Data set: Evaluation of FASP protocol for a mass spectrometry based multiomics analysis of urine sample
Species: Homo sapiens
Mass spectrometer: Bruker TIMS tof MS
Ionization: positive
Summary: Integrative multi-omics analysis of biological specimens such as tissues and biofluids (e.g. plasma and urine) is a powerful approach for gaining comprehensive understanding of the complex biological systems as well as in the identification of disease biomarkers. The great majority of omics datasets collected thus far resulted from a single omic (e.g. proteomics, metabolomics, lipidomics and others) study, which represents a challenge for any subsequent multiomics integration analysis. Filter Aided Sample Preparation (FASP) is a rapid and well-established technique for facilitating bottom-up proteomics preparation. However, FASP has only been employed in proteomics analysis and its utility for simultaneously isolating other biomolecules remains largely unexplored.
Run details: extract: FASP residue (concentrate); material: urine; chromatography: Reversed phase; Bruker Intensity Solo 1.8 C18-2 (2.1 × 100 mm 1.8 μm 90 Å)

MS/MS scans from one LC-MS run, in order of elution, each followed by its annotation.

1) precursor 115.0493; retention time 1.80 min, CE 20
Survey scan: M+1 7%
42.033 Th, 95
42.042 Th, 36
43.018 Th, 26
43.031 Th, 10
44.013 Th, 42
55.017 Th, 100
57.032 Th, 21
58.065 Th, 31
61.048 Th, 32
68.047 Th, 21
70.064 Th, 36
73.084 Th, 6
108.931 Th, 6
Ion formula C4H7N2O2+; adduct and structure open. Confidence 0.97.
Assigned peaks: 42.033: C2H4N+; 43.018: C2H3O+; 44.013: CH2NO+; 55.017: C3H3O+; 57.032: C3H5O+

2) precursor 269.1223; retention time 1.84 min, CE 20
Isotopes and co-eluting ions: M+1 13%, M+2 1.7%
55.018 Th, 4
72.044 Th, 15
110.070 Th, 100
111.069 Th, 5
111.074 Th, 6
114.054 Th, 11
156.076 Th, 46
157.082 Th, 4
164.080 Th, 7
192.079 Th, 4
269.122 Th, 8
[M+H]+, C11H16N4O4, CC(=O)NCCC(=O)NC(Cc1cnc[nH]1)C(=O)O, N-Acetyl-L-carnosine [level 2]. Compound class: Organic acids and derivatives / Peptidomimetics.
Assigned peaks: 72.044: C3H6NO+; 110.070: C5H8N3+ histidine immonium; 114.054: C5H8NO2+ from *C(=O)CCNC(C)=O; 156.076: C6H10N3O2+ from *NC(Cc1cnc[nH]1)C(=O)O; 164.080: C8H10N3O+; 269.122: precursor

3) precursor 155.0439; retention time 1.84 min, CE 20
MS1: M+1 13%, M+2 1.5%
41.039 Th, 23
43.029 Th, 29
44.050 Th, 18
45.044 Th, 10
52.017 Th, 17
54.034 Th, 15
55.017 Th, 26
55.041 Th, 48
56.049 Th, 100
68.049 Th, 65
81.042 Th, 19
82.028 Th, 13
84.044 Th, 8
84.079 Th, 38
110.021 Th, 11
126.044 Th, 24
Ion formula C6H7N2O3+; adduct and structure open. Class: Diazines. Confidence 0.93.
Assigned peaks: 41.039: C3H5+; 52.017: C3H2N+; 54.034: C3H4N+; 55.017: C3H3O+; 56.049: C3H6N+; 68.049: C4H6N+; 82.028: C4H4NO+; 84.044: C4H6NO+

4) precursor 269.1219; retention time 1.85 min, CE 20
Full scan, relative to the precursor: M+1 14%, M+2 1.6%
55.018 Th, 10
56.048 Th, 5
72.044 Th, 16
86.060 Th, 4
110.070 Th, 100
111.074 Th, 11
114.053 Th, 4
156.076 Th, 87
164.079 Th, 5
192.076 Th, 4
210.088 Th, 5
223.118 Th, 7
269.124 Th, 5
Level 3: C11H16N4O4 | [M+H]+ | N-Acetyl-L-carnosine or isomer | CC(=O)NCCC(=O)NC(Cc1cnc[nH]1)C(=O)O. Belongs to Peptidomimetics.
Assigned peaks: 55.018: C3H3O+; 72.044: C3H6NO+; 110.070: C5H8N3+; 156.076: C6H10N3O2+; 223.118: C10H15N4O2+; 269.124: precursor

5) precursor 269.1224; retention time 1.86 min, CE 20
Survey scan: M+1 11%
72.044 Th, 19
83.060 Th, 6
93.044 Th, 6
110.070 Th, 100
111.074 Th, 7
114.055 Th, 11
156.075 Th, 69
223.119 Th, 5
Putatively N-Acetyl-L-carnosine (C11H16N4O4, [M+H]+): CC(=O)NCCC(=O)NC(Cc1cnc[nH]1)C(=O)O Isomers are not excluded. (Peptidomimetics).
Assigned peaks: 72.044: C3H6NO+; 83.060: C4H7N2+ from *Cc1cnc[nH]1; 93.044: C5H5N2+; 110.070: C5H8N3+ histidine immonium; 114.055: C5H8NO2+ from *C(=O)CCNC(C)=O; 156.075: C6H10N3O2+ from *NC(Cc1cnc[nH]1)C(=O)O

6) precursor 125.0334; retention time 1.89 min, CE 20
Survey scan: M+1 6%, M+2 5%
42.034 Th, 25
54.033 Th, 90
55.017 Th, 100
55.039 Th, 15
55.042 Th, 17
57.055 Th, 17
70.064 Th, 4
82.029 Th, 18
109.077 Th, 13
Ion formula C5H5N2O2+; adduct and structure open. Confidence 0.99.
Assigned peaks: 42.034: C2H4N+; 54.033: C3H4N+; 55.017: C3H3O+; 82.029: C4H4NO+

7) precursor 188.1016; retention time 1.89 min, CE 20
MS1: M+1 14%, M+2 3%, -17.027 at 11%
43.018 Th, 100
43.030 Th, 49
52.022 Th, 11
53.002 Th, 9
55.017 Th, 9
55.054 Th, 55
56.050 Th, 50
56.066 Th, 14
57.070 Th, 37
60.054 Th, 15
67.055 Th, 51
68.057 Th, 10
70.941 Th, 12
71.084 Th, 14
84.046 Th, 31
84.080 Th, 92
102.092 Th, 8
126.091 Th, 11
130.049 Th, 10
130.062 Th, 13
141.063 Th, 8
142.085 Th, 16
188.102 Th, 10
Ion C7H14N3O3+, likely [M+H]+ of C7H13N3O3; structure open. Confidence 0.91.
Chance of each structure for C7H13N3O3 [M+H]+: 6-(diaminomethylideneamino)-2-oxohexanoic acid, NC(N)=NCCCCC(=O)C(=O)O 0.22; 5-guanidino-3-methyl-2-oxopentanoic acid, CC(CCNC(=N)N)C(=O)C(=O)O 0.14; other 0.64
Assigned peaks: 43.018: C2H3O+; 53.002: C3HO+; 55.017: C3H3O+; 55.054: C4H7+; 57.070: C4H9+; 67.055: C5H7+; 84.080: C5H10N+; 130.049: C5H8NO3+; 188.102: precursor

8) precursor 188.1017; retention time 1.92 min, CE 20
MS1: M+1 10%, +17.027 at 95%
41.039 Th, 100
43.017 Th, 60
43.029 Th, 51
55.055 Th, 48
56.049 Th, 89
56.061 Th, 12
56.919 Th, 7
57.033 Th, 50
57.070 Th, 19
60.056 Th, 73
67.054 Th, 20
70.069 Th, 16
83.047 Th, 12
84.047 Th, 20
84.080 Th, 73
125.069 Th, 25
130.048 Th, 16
Ion C7H14N3O3+, likely [M+H]+ of C7H13N3O3; structure open. Confidence 0.93.
Chance of each structure for C7H13N3O3 [M+H]+: 6-(diaminomethylideneamino)-2-oxohexanoic acid, NC(N)=NCCCCC(=O)C(=O)O 0.22; 5-guanidino-3-methyl-2-oxopentanoic acid, CC(CCNC(=N)N)C(=O)C(=O)O 0.14; other 0.64
Assigned peaks: 41.039: C3H5+; 43.017: C2H3O+; 55.055: C4H7+; 56.049: C3H6N+; 57.033: C3H5O+; 57.070: C4H9+; 67.054: C5H7+; 84.080: C5H10N+; 125.069: C6H9N2O+; 130.048: C5H8NO3+

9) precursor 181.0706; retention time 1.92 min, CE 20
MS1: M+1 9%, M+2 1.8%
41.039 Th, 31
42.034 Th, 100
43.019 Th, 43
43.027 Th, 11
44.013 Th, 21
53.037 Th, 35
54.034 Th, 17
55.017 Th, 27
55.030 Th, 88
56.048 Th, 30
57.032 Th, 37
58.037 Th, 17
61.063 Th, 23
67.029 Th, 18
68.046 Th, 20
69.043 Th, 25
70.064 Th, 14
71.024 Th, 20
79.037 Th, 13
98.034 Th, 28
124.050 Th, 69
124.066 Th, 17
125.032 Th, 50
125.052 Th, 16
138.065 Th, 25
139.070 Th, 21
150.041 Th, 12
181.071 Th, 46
Ion formula C7H9N4O2+; adduct and structure open. Confidence 0.96.
Chance of each structure for C7H8N4O2 [M+H]+: Paraxanthine, Cn1c(O)nc2ncn(C)c2c1=O 0.19; Theobromine, Cn1cnc2c1c(=O)[nH]c(=O)n2C 0.04; other 0.77
Assigned peaks: 42.034: C2H4N+; 44.013: CH2NO+; 53.037: C4H5+; 54.034: C3H4N+; 55.017: C3H3O+; 55.030: C2H3N2+; 56.048: C3H6N+; 57.032: C3H5O+; 67.029: C3H3N2+; 70.064: C4H8N+; 71.024: C2H3N2O+; 98.034: C3H4N3O+; 124.050: C5H6N3O+; 138.065: C6H8N3O+; 181.071: precursor

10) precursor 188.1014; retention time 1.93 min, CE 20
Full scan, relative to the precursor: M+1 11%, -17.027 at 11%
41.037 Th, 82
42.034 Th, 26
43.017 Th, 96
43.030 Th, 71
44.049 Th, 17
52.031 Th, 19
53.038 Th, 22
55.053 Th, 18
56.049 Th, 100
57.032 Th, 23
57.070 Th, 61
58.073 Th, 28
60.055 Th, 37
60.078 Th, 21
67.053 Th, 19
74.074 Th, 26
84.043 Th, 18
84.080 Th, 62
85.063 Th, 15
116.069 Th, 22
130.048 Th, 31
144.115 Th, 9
Ion C7H14N3O3+, likely [M+H]+ of C7H13N3O3; structure open. Confidence 0.93.
Chance of each structure for C7H13N3O3 [M+H]+: 6-(diaminomethylideneamino)-2-oxohexanoic acid, NC(N)=NCCCCC(=O)C(=O)O 0.22; 5-guanidino-3-methyl-2-oxopentanoic acid, CC(CCNC(=N)N)C(=O)C(=O)O 0.14; other 0.64
Assigned peaks: 41.037: C3H5+; 42.034: C2H4N+; 43.017: C2H3O+; 44.049: C2H6N+; 53.038: C4H5+; 55.053: C4H7+; 56.049: C3H6N+; 57.070: C4H9+; 67.053: C5H7+; 84.043: C4H6NO+; 84.080: C5H10N+; 130.048: C5H8NO3+

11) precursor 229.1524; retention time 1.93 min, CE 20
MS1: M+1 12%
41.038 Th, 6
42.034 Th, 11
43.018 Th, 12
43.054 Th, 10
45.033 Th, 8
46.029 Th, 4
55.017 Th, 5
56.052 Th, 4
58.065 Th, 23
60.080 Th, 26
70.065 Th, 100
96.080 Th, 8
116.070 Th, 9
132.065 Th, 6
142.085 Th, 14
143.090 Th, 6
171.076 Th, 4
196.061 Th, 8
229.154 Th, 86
Ion formula C11H21N2O3+; adduct and structure open. Class: Carboxylic acids and derivatives. Confidence 0.98.
Chance of each structure for C11H20N2O3 [M]+: Tmap, CC(C(=O)N1CCCC1C(=O)[O-])[N+](C)(C)C 0.10; other 0.90
Assigned peaks: 41.038: C3H5+; 42.034: C2H4N+; 43.018: C2H3O+; 43.054: C3H7+; 45.033: C2H5O+; 46.029: CH4NO+; 55.017: C3H3O+; 58.065: C3H8N+; 60.080: C3H10N+; 70.065: C4H8N+; 96.080: C6H10N+; 116.070: C5H10NO2+; 132.065: C5H10NO3+; 142.085: C7H12NO2+; 171.076: C7H11N2O3+; 229.154: precursor

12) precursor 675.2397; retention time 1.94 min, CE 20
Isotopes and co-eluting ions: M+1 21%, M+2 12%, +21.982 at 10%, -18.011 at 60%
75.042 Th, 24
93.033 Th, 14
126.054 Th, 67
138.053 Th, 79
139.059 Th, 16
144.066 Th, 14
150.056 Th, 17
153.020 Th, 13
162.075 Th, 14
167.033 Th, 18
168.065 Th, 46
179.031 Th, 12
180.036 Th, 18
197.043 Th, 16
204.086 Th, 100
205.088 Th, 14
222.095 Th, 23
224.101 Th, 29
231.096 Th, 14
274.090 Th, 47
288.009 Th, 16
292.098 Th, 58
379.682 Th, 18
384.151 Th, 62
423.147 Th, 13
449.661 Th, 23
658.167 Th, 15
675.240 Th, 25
[M+H]+ of C25H42N2O19: 3'-SLN, CC(=O)NC1C(O)OC(CO)C(OC2OC(CO)C(O)C(OC3(C(=O)O)CC(O)C(NC(C)=O)C(C(O)C(O)CO)O3)C2O)C1O, or an isomer much like it. Confidence 0.95.
Chance of each structure for C25H42N2O19 [M+H]+: Adgggg, CC(=O)NC1C(O)CC(OC2C(O)C(CO)OC(OC3C(O)C(CO)OC(O)C3NC(C)=O)C2O)(C(=O)O)OC1C(O)C(O)CO 0.30; 6'-SLN, CC(=O)NC1C(O)OC(CO)C(OC2OC(COC3(C(=O)O)CC(O)C(NC(C)=O)C(C(O)C(O)CO)O3)C(O)C(O)C2O)C1O 0.08; 3'-SLN, CC(=O)NC1C(O)OC(CO)C(OC2OC(CO)C(O)C(OC3(C(=O)O)CC(O)C(NC(C)=O)C(C(O)C(O)CO)O3)C2O)C1O 0.07; 3-Sialyl-N-acetyllactosamine, CC(=O)NC1OC(CO)C(OC2OC(CO)C(O)C(OC3(C(=O)O)CC(O)C(NC(C)=O)C(C(O)C(O)CO)O3)C2O)C(O)C1O 0.07; CC(=O)NC(C=O)C(O)C(OC1OC(CO)C(O)C(OC2(C(=O)O)CC(O)C(NC(C)=O)C(C(O)C(O)CO)O2)C1O)C(O)CO 0.05; other 0.43
Assigned peaks: 93.033: C6H5O+; 126.054: C6H8NO2+; 138.053: C7H8NO2+; 162.075: C6H12NO4+; 167.033: C8H7O4+; 168.065: C8H10NO3+; 197.043: C9H9O5+; 204.086: C8H14NO5+; 222.095: C8H16NO6+; 231.096: C9H15N2O5+; 274.090: C11H16NO7+; 288.009: C10H8O10+•; 292.098: C21H12N2+•; 384.151: C17H24N2O8+•; 423.147: C17H27O12+; 675.240: precursor

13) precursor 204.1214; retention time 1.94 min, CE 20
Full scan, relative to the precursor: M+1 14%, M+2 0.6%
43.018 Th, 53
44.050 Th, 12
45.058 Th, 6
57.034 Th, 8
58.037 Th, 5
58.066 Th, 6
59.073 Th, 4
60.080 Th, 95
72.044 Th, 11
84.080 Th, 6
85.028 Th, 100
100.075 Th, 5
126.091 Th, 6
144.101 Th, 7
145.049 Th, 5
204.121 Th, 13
Formula C9H18NO4, ion [M]+. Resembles Acetylcarnitine (CC(=O)OC(CC(=O)O)C[N+](C)(C)C) but not peak for peak; possibly an isomer. In shorthand, CAR 2:0. Compound class: Fatty Acyls.
Assigned peaks: 43.018: C2H3O+; 44.050: C2H6N+; 57.034: C3H5O+; 60.080: C3H10N+; 84.080: C5H10N+; 85.028: C4H5O2+; 144.101: C7H14NO2+; 145.049: C6H9O4+; 204.121: precursor

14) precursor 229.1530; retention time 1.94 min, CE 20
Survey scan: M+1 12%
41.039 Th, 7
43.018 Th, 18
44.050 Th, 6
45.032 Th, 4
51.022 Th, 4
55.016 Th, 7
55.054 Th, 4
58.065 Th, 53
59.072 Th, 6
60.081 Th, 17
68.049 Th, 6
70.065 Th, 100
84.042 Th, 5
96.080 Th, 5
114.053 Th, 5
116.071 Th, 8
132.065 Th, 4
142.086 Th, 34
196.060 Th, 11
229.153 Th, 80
Ion formula C11H21N2O3+; adduct and structure open. Class: Carboxylic acids and derivatives. Confidence 0.99.
Chance of each structure for C11H20N2O3 [M]+: Tmap, CC(C(=O)N1CCCC1C(=O)[O-])[N+](C)(C)C 0.30; other 0.70
Assigned peaks: 41.039: C3H5+; 43.018: C2H3O+; 44.050: C2H6N+; 45.032: C2H5O+; 51.022: C4H3+; 55.054: C4H7+; 58.065: C3H8N+; 60.081: C3H10N+; 68.049: C4H6N+; 70.065: C4H8N+; 96.080: C6H10N+; 114.053: C5H8NO2+; 132.065: C5H10NO3+; 142.086: C7H12NO2+; 229.153: precursor

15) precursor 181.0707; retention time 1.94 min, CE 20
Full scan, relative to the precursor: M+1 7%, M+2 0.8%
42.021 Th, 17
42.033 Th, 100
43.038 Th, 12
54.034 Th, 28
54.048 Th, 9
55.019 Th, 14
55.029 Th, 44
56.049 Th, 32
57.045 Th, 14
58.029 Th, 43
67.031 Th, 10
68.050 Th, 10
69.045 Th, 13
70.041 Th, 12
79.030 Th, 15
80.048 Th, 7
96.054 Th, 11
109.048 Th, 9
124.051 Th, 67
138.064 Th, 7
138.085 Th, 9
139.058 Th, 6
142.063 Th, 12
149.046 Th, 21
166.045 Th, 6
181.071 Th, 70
Ion C7H9N4O2+, likely [M+H]+ of C7H8N4O2; structure open. Confidence 0.90.
Chance of each structure for C7H8N4O2 [M+H]+: Paraxanthine, Cn1c(O)nc2ncn(C)c2c1=O 0.20; Theophylline, Cn1c(=O)c2[nH]cnc2n(C)c1=O 0.05; other 0.75
Assigned peaks: 42.033: C2H4N+; 54.034: C3H4N+; 55.029: C2H3N2+; 56.049: C3H6N+; 57.045: C2H5N2+; 58.029: C2H4NO+; 69.045: C3H5N2+; 96.054: C4H6N3+; 149.046: C6H5N4O+; 181.071: precursor

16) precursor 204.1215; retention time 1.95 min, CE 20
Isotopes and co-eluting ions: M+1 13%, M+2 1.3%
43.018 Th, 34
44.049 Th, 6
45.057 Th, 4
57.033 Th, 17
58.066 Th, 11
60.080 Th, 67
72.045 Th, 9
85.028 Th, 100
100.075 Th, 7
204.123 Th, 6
Tentative: Acetylcarnitine (C9H17NO4, [M+H]+), CC(=O)OC(CC(=O)[O-])C[N+](C)(C)C, or a close isomer. (Lipids and lipid-like molecules / Fatty Acyls).
Assigned peaks: 43.018: C2H3O+; 44.049: C2H6N+; 57.033: C3H5O+; 58.066: C3H8N+; 60.080: C3H10N+; 85.028: C4H5O2+; 204.123: precursor

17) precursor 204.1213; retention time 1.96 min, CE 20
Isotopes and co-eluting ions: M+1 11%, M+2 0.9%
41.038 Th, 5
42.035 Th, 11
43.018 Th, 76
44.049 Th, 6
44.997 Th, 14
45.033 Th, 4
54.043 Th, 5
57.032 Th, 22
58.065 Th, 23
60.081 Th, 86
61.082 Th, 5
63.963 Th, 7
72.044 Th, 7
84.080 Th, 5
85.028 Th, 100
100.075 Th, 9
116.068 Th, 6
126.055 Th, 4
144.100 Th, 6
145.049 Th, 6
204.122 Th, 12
[M+H]+ of C9H17NO4. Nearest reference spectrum Acetylcarnitine, CC(=O)OC(CC(=O)[O-])C[N+](C)(C)C; the fit is partial, so an isomer is as likely. Lipid shorthand: CAR 2:0. (Lipids and lipid-like molecules / Fatty Acyls).
Assigned peaks: 43.018: C2H3O+; 44.049: C2H6N+; 44.997: CHO2+; 57.032: C3H5O+; 58.065: C3H8N+; 60.081: C3H10N+; 84.080: C5H10N+; 85.028: C4H5O2+; 204.122: precursor

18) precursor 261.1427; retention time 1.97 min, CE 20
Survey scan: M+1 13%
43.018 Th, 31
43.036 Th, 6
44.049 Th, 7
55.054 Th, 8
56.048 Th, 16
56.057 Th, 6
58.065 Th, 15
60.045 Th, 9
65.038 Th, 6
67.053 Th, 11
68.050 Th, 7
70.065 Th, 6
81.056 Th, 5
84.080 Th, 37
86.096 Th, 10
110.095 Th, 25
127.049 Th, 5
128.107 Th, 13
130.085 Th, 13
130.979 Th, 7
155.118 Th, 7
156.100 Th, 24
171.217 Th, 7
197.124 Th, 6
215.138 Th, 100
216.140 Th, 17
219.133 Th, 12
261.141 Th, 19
Ion C11H21N2O5+, likely [M+H]+ of C11H20N2O5; structure open. Class: Carboxylic acids and derivatives. Confidence 0.97.
Chance of each structure for C11H20N2O5 [M+H]+: CC(=O)NC(CCCCNC(C)C(=O)O)C(=O)O 0.18; other 0.82
Assigned peaks: 43.018: C2H3O+; 44.049: C2H6N+; 55.054: C4H7+; 56.048: C3H6N+; 58.065: C3H8N+; 60.045: C2H6NO+; 65.038: C5H5+; 67.053: C5H7+; 68.050: C4H6N+; 70.065: C4H8N+; 84.080: C5H10N+; 86.096: C5H12N+; 110.095: C7H12N+; 127.049: C5H7N2O2+; 128.107: C7H14NO+; 130.085: C6H12NO2+; 155.118: C8H15N2O+; 156.100: C8H14NO2+; 215.138: C10H19N2O3+; 219.133: C9H19N2O4+; 261.141: precursor

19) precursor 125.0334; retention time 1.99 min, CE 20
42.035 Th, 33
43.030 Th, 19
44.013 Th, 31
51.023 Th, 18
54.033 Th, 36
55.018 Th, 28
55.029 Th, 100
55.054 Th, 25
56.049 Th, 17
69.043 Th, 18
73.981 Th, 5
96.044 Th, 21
Ion formula C5H5N2O2+; adduct and structure open. Confidence 0.93.
Assigned peaks: 44.013: CH2NO+; 51.023: C4H3+; 54.033: C3H4N+; 55.018: C3H3O+; 55.029: C2H3N2+; 69.043: C3H5N2+

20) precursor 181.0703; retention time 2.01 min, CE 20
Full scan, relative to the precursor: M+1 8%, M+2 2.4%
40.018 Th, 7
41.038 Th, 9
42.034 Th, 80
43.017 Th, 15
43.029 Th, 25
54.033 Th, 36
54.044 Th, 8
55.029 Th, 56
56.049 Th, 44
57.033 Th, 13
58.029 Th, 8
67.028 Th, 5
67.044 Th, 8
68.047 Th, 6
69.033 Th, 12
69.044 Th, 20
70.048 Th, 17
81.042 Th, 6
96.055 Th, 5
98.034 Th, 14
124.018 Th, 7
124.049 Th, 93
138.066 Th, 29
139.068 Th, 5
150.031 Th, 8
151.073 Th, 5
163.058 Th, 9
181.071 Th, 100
Ion C7H9N4O2+, likely [M+H]+ of C7H8N4O2; structure open. Class: Imidazopyrimidines. Confidence 0.95.
Assigned peaks: 40.018: C2H2N+; 41.038: C3H5+; 42.034: C2H4N+; 43.017: C2H3O+; 54.033: C3H4N+; 55.029: C2H3N2+; 56.049: C3H6N+; 58.029: C2H4NO+; 69.033: C4H5O+; 69.044: C3H5N2+; 96.055: C4H6N3+; 98.034: C3H4N3O+; 124.049: C5H6N3O+; 138.066: C6H8N3O+; 181.071: precursor

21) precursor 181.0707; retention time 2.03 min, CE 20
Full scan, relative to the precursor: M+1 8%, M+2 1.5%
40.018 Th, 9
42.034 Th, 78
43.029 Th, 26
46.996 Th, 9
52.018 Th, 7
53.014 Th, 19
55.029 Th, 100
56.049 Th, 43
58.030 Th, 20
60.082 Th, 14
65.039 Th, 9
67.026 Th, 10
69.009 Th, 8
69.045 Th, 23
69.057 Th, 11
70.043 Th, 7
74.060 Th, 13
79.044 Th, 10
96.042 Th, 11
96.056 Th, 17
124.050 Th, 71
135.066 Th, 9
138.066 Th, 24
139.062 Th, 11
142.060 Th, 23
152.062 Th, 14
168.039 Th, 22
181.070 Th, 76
Ion formula C7H9N4O2+; adduct and structure open. Class: Imidazopyrimidines. Confidence 1.00.
Assigned peaks: 40.018: C2H2N+; 42.034: C2H4N+; 52.018: C3H2N+; 53.014: C2HN2+; 55.029: C2H3N2+; 56.049: C3H6N+; 65.039: C5H5+; 69.045: C3H5N2+; 96.056: C4H6N3+; 124.050: C5H6N3O+; 135.066: C6H7N4+; 138.066: C6H8N3O+; 142.060: C5H8N3O2+; 181.070: precursor

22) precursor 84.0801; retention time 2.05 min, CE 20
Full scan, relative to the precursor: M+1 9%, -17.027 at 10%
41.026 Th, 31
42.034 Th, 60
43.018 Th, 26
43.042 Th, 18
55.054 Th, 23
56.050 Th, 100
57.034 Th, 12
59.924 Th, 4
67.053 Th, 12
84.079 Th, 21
Ion formula C5H10N+; adduct and structure open. Confidence 0.99.
Assigned peaks: 42.034: C2H4N+; 55.054: C4H7+; 56.050: C3H6N+; 67.053: C5H7+
